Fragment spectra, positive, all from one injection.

add_spectrum(spectrumId="F1", precursorMz=299.0758, z="1+", mz=np.array([121.040, 135.044, 139.038, 156.042, 163.039, 165.055, 167.071, 173.012, 177.055, 181.049, 191.034, 193.050, 205.050, 221.044, 237.039, 249.040, 299.076]), i=np.array([3, 2, 2, 2, 4, 3, 2, 4, 4, 2, 100, 3, 2, 4, 12, 5, 13]), annotation=["", "", "", "", "C9H7O3+", "", "", "", "", "", "C10H7O4+", "", "", "", "C11H9O6+ (loss of C2H6O2)", "C12H9O6+ (loss of CH6O2)", "precursor"])
C13H15O8+ fits the precursor and fragments; [M+H]+ of C13H14O8. Structure not assigned. RT = 0.4 min

add_spectrum(spectrumId="F2", precursorMz=710.2642, z="1+", mz=np.array([81.034, 81.070, 94.094, 95.049, 137.060, 141.981, 155.071, 167.071, 181.049, 199.060, 215.254, 303.122, 325.092, 343.101, 520.336, 536.788, 544.732, 681.104]), i=np.array([6, 4, 3, 3, 16, 4, 3, 18, 100, 10, 3, 3, 6, 8, 3, 3, 3, 3]), annotation=["C5H5O+", "", "", "", "C8H9O2+", "", "", "C9H11O3+", "C9H9O4+", "C9H11O5+", "", "", "C15H17O8+", "C15H19O9+", "", "", "", ""])
Likely formula C33H40O16 ([M+NH4]+, ion C33H44NO16+). Class: Tannins. RT = 2.8 min

add_spectrum(spectrumId="F3", precursorMz=313.1069, z="1+", mz=np.array([57.070, 67.055, 69.070, 71.086, 81.070, 85.101, 93.070, 95.085, 105.034, 107.086, 109.101, 113.096, 119.049, 133.101, 147.044, 149.060, 277.217, 295.227]), i=np.array([9, 6, 5, 5, 9, 5, 5, 11, 100, 5, 6, 7, 4, 7, 5, 28, 6, 4]), annotation=["C4H9+", "C5H7+", "C5H9+", "", "C6H9+", "", "C7H9+", "C7H11+", "C7H5O+", "C8H11+", "", "", "C8H7O+", "C10H13+", "C9H7O2+", "C9H9O2+", "", ""])
Ion formula C18H17O5+; adduct and structure open. RT = 4.4 min

add_spectrum(spectrumId="F4", precursorMz=335.0887, z="1+", mz=np.array([57.070, 67.055, 81.070, 93.070, 95.049, 95.085, 105.034, 109.101, 123.117, 135.118, 147.117, 163.075, 165.127, 181.123, 211.094, 317.176, 317.210, 335.089]), i=np.array([4, 4, 6, 9, 3, 6, 14, 4, 4, 4, 4, 14, 4, 4, 5, 4, 10, 100]), annotation=["C4H9+", "C5H7+", "C6H9+", "C7H9+", "C6H7O+", "C7H11+", "C7H5O+", "", "", "", "", "C10H11O2+", "", "", "", "", "", "precursor"])
Ion formula C18H16NaO5+; adduct and structure open. Another ion of the same compound would help confirm this. RT = 4.4 min

add_spectrum(spectrumId="F5", precursorMz=467.2620, z="1+", mz=np.array([87.044, 89.060, 107.086, 123.042, 137.058, 165.088, 226.961, 251.089, 251.125, 265.140, 291.156, 309.166, 325.162, 335.183, 351.179, 409.219, 449.252, 467.263]), i=np.array([6, 5, 4, 5, 5, 8, 4, 16, 17, 8, 5, 18, 8, 10, 15, 9, 7, 100]), annotation=["C4H7O2+", "C4H9O2+", "C8H11+", "C5H8NaO2+", "", "C8H14NaO2+", "", "C11H16NaO5+", "C12H20NaO4+", "C13H22NaO4+", "C15H24NaO4+", "C15H26NaO5+", "C15H26NaO6+", "C17H28NaO5+", "C17H28NaO6+", "C20H34NaO7+ (loss of C3H6O)", "C23H38NaO7+ (loss of H2O)", "precursor"])
Likely formula C23H40O8 ([M+Na]+, ion C23H40NaO8+). RT = 3.3 min

add_spectrum(spectrumId="F6", precursorMz=213.1486, z="1+", mz=np.array([55.055, 67.055, 69.070, 79.054, 81.070, 83.086, 91.054, 93.070, 95.086, 97.065, 107.086, 121.101, 131.086, 133.101, 135.117, 149.133, 159.117, 195.138]), i=np.array([14, 64, 20, 28, 100, 30, 18, 63, 28, 17, 38, 24, 14, 26, 21, 53, 24, 15]), annotation=["C4H7+", "C5H7+", "C5H9+", "C6H7+", "C6H9+", "C6H11+", "C7H7+", "C7H9+", "C7H11+", "C6H9O+", "C8H11+", "C9H13+ (loss of C3H8O3)", "C10H11+ (loss of C2H10O3)", "C10H13+ (loss of C2H8O3)", "C10H15+ (loss of C2H6O3)", "C11H17+ (loss of CH2O2 + H2O)", "C12H15+ (loss of 3 H2O)", "C12H19O2+ (loss of H2O)"])
Ion formula C12H21O3+; adduct and structure open. RT = 3.9 min

add_spectrum(spectrumId="F7", precursorMz=441.2468, z="1+", mz=np.array([79.055, 81.070, 89.060, 91.054, 93.070, 95.049, 97.101, 107.086, 117.070, 121.065, 125.096, 131.085, 143.086, 147.081, 159.117, 183.117, 201.128, 441.249]), i=np.array([30, 24, 16, 21, 16, 69, 20, 16, 76, 16, 21, 20, 76, 16, 16, 22, 53, 100]), annotation=["C6H7+", "C6H9+", "C4H9O2+", "C7H7+", "C7H9+", "C6H7O+", "C7H13+", "C8H11+", "C9H9+", "C8H9O+", "C8H13O+", "C10H11+", "C11H11+", "C10H11O+", "C12H15+", "C14H15+", "C14H17O+", "precursor"])
Formula C23H36O8 ([M+H]+), rings plus double bonds: 6. No structure assigned. RT = 4.1 min

add_spectrum(spectrumId="F8", precursorMz=391.2097, z="1+", mz=np.array([69.034, 95.086, 96.112, 99.043, 105.033, 107.085, 109.065, 125.097, 145.101, 149.023, 197.012, 217.123, 246.988, 261.110, 345.062, 373.201, 391.209]), i=np.array([1, 3, 1, 1, 1, 2, 2, 1, 1, 5, 2, 1, 1, 14, 12, 3, 100]), annotation=["C4H5O+", "C7H11+", "", "C5H7O2+", "C7H5O+", "C8H11+", "C7H9O+", "C8H13O+", "C11H13+", "C8H5O3+", "", "", "", "C13H18NaO4+", "", "", "precursor"])
Likely formula C20H32O6 ([M+Na]+, ion C20H32NaO6+). Class: Fatty Acyls. RT = 3.7 min

add_spectrum(spectrumId="F9", precursorMz=183.0648, z="1+", mz=np.array([95.049, 95.086, 99.044, 109.065, 111.044, 119.086, 123.044, 123.080, 125.023, 125.060, 133.028, 137.060, 137.096, 147.080, 155.070, 165.054, 165.091, 183.065]), i=np.array([100, 19, 21, 32, 11, 11, 63, 31, 45, 13, 14, 47, 12, 13, 18, 30, 34, 82]), annotation=["C6H7O+ (loss of C3H4O3)", "C7H11+ (loss of C2O4)", "C5H7O2+ (loss of C4H4O2)", "C7H9O+ (loss of C2H2O3)", "C6H7O2+ (loss of C3H4O2)", "", "C7H7O2+ (loss of C2H4O2)", "", "C6H5O3+ (loss of C3H6O)", "C7H9O2+ (loss of C2H2O2)", "C8H5O2+ (loss of CH6O2)", "C8H9O2+ (loss of CH2O2)", "", "", "C8H11O3+ (loss of CO)", "C9H9O3+ (loss of H2O)", "", "precursor"])
Ion formula C9H11O4+; adduct and structure open. RT = 0.5 min

add_spectrum(spectrumId="F10", precursorMz=511.1782, z="1+", mz=np.array([53.966, 69.034, 78.887, 137.059, 167.070, 216.075, 243.240, 317.085, 379.138, 509.167, 511.180]), i=np.array([3, 4, 4, 6, 8, 12, 5, 18, 9, 5, 100]), annotation=["", "C4H5O+", "", "C8H9O2+", "C9H11O3+", "C11H13NaO3+•", "", "C11H18NaO9+", "", "", "precursor"])
Ion formula C22H32NaO12+; adduct and structure open. RT = 2.9 min.
Candidates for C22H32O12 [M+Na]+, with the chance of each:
  CC=Cc1cc(OC)c(OC2OC(COC3OCC(O)C(O)C3O)C(O)C(O)C2O)c(OC)c1 14%
  other 86%

add_spectrum(spectrumId="F11", precursorMz=385.2216, z="1+", mz=np.array([55.055, 67.055, 69.070, 81.070, 83.086, 95.086, 97.101, 107.086, 109.101, 111.081, 123.081, 125.096, 159.102, 175.097, 189.112, 227.128, 233.080, 385.223]), i=np.array([12, 18, 6, 10, 25, 100, 33, 10, 16, 9, 7, 41, 10, 8, 31, 11, 5, 38]), annotation=["C4H7+", "C5H7+", "C5H9+", "C6H9+", "C6H11+", "C7H11+", "C7H13+", "C8H11+", "C8H13+", "C7H11O+", "C8H11O+", "C8H13O+", "C8H15O3+", "C8H15O4+", "C9H17O4+", "C12H19O4+", "", "precursor"])
Ion formula probably C20H33O7+. Another ion of the same compound would help confirm this. RT = 4.0 min

add_spectrum(spectrumId="F12", precursorMz=245.1018, z="1+", mz=np.array([70.066, 75.044, 85.029, 97.028, 107.049, 120.966, 125.060, 137.060, 139.039, 152.047, 153.055, 167.070, 169.049, 173.012, 191.023, 199.061, 227.093, 245.102]), i=np.array([14, 12, 13, 11, 10, 17, 18, 42, 13, 13, 50, 14, 13, 16, 17, 12, 17, 100]), annotation=["", "C3H7O2+", "C4H5O2+", "C5H5O2+", "C7H7O+", "", "C7H9O2+", "C8H9O2+", "C7H7O3+", "C8H8O3+•", "C8H9O3+ (loss of C3H8O3)", "C9H11O3+ (loss of C2H6O3)", "C8H9O4+ (loss of C3H8O2)", "", "", "", "", "precursor"])
Formula C11H16O6 ([M+H]+), rings plus double bonds: 4. No structure assigned. RT = 0.4 min

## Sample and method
Source: Homo sapiens
Acquired on: Q Exactive
Method: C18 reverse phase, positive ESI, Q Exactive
Clinical group: Staphylococcus aureus device infection
Material: nasal cavity swab
Treatment: bacteriophage therapy with antibiotics
Extract: ethanol-water (1:1)
Time: day 33
Data set: Bacteriophage
Keywords: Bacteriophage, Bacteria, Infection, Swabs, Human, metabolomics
